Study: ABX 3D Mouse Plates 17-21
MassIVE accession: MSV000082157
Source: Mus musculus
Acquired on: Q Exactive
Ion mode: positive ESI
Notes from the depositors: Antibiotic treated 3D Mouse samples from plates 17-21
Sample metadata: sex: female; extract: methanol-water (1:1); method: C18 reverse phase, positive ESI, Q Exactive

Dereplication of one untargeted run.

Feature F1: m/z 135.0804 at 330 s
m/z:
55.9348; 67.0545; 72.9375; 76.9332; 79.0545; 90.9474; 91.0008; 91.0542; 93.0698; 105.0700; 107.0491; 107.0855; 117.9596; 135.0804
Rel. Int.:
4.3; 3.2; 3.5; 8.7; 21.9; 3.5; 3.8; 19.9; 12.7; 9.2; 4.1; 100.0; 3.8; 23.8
Ion formula C9H11O+; adduct and structure open.

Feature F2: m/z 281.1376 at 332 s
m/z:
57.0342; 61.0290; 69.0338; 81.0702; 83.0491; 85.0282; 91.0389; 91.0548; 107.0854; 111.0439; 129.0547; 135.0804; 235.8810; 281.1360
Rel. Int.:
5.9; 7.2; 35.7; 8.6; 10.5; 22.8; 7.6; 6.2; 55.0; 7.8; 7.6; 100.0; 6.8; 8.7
Main product ions: 135.0804 C9H11O+, 107.0854 C8H11+, 85.0282 C4H5O2+, 83.0491 C5H7O+, 81.0702 C6H9+, 69.0338 C4H5O+. Ion formula C15H21O5+; adduct and structure open.
Possible structures for C15H22O6 [M+H-H2O]+ (probability): Cc1ccc(C2OC(CO)C(O)C(C(O)CO)O2)cc1C 0.27; Cc1ccc(C2OCC(O)C(C(O)C(O)CO)O2)cc1C 0.09; Cc1ccc(C2OCC(O)C(C(O)C(O)CO)O2)c(C)c1 0.07; other 0.57

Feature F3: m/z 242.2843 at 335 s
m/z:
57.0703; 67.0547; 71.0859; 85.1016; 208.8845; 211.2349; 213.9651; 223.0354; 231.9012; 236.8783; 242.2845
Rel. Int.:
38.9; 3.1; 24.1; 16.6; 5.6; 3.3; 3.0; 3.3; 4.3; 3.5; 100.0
Ion formula C16H36N+; adduct and structure open.

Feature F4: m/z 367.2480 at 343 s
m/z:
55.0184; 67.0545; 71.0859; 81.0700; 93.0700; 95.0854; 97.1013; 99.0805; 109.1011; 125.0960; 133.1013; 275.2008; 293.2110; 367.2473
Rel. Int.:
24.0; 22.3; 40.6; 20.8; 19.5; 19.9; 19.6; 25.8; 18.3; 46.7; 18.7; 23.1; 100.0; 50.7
Peaks explained: 293.2110 C18H29O3+, 125.0960 C8H13O+. Ion formula C21H35O5+; adduct and structure open.

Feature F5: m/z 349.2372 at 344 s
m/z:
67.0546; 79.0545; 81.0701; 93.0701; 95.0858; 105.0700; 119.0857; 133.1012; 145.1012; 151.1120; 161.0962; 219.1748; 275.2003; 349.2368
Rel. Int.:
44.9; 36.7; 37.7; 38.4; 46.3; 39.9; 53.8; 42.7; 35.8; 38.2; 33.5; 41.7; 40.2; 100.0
Ion formula C21H33O4+; adduct and structure open.

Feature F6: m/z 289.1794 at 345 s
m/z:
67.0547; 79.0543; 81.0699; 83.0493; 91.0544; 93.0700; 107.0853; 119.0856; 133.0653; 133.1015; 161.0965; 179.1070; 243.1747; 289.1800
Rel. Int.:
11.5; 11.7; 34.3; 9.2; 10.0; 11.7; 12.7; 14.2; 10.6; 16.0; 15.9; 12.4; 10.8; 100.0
Peaks explained: 161.0965 C11H13O+, 133.1015 C10H13+, 119.0856 C9H11+, 81.0699 C6H9+. Ion formula C18H25O3+; adduct and structure open.

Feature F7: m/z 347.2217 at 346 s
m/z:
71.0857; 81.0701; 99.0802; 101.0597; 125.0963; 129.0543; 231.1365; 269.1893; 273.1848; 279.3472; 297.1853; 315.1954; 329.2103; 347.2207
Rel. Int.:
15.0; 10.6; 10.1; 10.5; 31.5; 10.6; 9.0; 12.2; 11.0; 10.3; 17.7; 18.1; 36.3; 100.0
Ion formula C21H31O4+; adduct and structure open.

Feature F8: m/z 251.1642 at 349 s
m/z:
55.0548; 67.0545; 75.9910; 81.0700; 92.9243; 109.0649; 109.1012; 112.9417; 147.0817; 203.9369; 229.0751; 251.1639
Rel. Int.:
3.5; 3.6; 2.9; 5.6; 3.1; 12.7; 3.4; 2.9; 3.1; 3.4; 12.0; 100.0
Ion formula C15H23O3+; adduct and structure open.
Possible structures for C15H22O3 [M+H]+ (probability): C=C1CCC(=O)CC1C(C)C(=O)C(O)C=C(C)C 0.16; CC1=CC(=O)C(C(C)C(=O)C=CC(C)(C)O)CC1 0.04; other 0.80

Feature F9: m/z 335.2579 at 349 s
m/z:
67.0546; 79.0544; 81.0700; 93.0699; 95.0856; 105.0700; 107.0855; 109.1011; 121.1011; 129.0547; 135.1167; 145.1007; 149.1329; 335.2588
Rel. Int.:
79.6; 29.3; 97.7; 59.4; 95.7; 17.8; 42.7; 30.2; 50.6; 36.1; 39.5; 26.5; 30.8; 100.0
Ion formula C21H35O3+; adduct and structure open.

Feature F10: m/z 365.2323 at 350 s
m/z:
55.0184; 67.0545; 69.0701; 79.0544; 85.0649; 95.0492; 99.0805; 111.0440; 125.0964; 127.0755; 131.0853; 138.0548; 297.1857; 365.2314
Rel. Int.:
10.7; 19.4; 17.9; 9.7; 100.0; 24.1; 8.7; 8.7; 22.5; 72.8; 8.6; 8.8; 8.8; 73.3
Peaks explained: 127.0755 C7H11O2+, 125.0964 C8H13O+, 95.0492 C6H7O+, 85.0649 C5H9O+, 69.0701 C5H9+, 67.0545 C5H7+. Best ion formula, uncertain: C21H33O5+.

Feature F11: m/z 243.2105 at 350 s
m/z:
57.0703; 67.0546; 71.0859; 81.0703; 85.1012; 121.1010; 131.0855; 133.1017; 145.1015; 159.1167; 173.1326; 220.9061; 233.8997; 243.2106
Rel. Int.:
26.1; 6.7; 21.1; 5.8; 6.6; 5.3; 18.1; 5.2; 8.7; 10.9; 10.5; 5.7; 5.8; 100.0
Ion formula C18H27+; adduct and structure open.

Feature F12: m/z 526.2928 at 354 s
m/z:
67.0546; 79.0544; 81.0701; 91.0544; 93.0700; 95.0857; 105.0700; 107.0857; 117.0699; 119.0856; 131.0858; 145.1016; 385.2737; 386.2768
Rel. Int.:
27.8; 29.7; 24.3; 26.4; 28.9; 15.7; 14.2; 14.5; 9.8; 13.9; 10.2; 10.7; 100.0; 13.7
Level 3: LPE 22:6 | C27H44NO7P | [M+H]+.

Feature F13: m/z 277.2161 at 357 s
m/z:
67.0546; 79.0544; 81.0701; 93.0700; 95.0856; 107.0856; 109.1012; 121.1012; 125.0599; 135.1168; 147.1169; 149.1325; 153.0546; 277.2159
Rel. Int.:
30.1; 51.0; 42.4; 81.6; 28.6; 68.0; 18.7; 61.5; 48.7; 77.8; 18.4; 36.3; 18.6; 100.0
Fragment formulas: 135.1168 C10H15+, 107.0856 C8H11+, 93.0700 C7H9+. Ion formula C18H29O2+; adduct and structure open.

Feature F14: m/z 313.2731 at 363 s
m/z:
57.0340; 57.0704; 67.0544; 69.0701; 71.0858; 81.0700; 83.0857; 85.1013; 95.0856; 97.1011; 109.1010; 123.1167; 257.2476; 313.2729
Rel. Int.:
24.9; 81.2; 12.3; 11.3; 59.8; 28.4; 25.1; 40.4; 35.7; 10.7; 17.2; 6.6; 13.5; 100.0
Ion formula C19H37O3+; adduct and structure open. Likely class: Glycerolipids. Possibly formed in the source.

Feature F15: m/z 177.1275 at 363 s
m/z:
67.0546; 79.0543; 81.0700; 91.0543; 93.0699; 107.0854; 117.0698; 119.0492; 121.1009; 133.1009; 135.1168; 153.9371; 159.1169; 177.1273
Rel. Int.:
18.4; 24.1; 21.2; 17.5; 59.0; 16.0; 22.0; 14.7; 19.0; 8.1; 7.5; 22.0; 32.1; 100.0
Ion formula C12H17O+; adduct and structure open.

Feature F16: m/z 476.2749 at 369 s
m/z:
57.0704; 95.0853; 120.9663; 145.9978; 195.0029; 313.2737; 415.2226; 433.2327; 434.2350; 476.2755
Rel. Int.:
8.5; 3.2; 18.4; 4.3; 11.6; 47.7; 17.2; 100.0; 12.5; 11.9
Peaks explained: 433.2327 C19H39NaO7P+, 415.2226 C19H37NaO6P+, 313.2737 C19H37O3+, 195.0029 C3H9NaO6P+, 145.9978 C2H6NNaO3P+, 95.0853 C7H11+. LPE 16:0, C21H44NO7P, [M+Na]+ (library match). (lysophosphatidylethanolamine)

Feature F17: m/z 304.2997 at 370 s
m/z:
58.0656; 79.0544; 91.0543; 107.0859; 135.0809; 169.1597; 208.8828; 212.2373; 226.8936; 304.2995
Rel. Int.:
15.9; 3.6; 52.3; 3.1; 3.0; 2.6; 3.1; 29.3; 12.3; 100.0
Benzododecinium, CCCCCCCCCCCC[N+](C)(C)Cc1ccccc1 or a close isomer (C21H38N, [M]+). Likely class: Benzene and substituted derivatives.
Possible structures for C21H38N [M]+ (probability): Benzododecinium, CCCCCCCCCCCC[N+](C)(C)Cc1ccccc1 0.94; other 0.06

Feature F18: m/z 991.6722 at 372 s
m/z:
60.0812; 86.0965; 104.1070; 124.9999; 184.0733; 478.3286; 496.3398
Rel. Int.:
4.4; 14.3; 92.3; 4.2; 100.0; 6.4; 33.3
Peaks explained: 496.3398 C24H51NO7P+, 478.3286 C24H49NO6P+, 184.0733 C5H15NO4P+, 104.1070 C5H14NO+, 86.0965 C5H12N+, 60.0812 C3H10N+. Ion formula C48H101N2O14P2+; adduct and structure open. Likely class: Glycerophospholipids.

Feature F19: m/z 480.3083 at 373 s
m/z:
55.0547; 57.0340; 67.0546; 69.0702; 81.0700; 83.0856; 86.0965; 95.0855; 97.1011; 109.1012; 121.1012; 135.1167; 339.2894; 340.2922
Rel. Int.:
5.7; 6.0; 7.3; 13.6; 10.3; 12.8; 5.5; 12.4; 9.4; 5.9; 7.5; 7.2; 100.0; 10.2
LPE 18:1, C23H46NO7P, [M+H]+; lysophosphatidylethanolamine by its class-specific fragments.

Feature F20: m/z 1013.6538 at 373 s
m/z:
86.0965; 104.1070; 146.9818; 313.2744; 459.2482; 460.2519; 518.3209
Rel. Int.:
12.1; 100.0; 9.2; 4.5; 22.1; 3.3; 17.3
Ion formula C48H100N2NaO14P2+; adduct and structure open. Likely class: Glycerophospholipids.
